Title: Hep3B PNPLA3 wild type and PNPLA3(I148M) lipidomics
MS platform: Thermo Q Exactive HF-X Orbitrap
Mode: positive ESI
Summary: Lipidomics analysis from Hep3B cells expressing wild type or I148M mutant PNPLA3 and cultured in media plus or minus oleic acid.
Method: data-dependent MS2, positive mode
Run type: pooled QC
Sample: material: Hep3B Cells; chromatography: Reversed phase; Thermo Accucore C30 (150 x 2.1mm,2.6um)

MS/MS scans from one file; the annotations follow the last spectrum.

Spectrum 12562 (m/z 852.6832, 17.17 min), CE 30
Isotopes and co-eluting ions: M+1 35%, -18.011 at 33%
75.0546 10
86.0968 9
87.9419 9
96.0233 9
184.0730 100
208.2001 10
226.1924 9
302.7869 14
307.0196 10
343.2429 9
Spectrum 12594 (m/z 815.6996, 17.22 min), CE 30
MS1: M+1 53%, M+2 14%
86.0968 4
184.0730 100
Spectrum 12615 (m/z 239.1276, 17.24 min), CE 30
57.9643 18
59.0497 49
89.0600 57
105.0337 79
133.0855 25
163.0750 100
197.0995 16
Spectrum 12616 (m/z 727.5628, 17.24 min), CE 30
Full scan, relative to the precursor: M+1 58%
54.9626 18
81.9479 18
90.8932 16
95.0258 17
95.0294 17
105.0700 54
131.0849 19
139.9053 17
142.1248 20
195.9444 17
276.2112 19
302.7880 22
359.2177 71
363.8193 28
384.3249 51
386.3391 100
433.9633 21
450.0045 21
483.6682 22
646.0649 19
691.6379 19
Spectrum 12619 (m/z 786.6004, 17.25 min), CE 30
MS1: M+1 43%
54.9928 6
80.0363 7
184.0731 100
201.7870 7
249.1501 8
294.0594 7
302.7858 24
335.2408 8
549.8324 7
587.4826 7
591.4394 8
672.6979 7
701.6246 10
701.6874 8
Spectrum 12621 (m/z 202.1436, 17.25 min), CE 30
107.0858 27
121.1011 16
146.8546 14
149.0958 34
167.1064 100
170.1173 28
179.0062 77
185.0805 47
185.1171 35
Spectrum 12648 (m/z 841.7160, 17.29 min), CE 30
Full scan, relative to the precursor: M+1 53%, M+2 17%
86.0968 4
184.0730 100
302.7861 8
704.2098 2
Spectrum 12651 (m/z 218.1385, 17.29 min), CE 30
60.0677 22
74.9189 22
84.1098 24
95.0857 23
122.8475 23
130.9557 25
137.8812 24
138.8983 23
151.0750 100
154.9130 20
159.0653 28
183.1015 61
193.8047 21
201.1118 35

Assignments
12562 (852.6832): ether phosphatidylcholine; PC O-42:4; C50H94NO7P; [M+H]+.
12594 (815.6996): Lipid SM 42:1;O2 (C47H95N2O6P, [M+H]+); chains and positions are not fixed. Estimated probability 0.91.
12615 (239.1276): Ion C13H19O4+, likely [M+H]+ of C13H18O4; structure open.
Ranked candidates for C13H18O4 [M+H]+: 2-[2-(2-methoxyethoxy)ethoxy]-1-phenylethanone, COCCOCCOCC(=O)c1ccccc1, p=0.14; 1-(2-hydroxypropoxy)propan-2-yl benzoate, CC(O)COCC(C)OC(=O)c1ccccc1, p=0.09; something else, p=0.77
12616 (727.5628): No annotation.
12619 (786.6004): [M+H]+ of PC 36:2, C44H84NO8P (rule-based lipid annotation).
12621 (202.1436): The ion is C10H20NO3+.
12648 (841.7160): Level 3: SM 44:2;O2 | C49H97N2O6P | [M+H]+. Only the total of carbons and double bonds is known.
12651 (218.1385): The ion is C10H20NO4+.
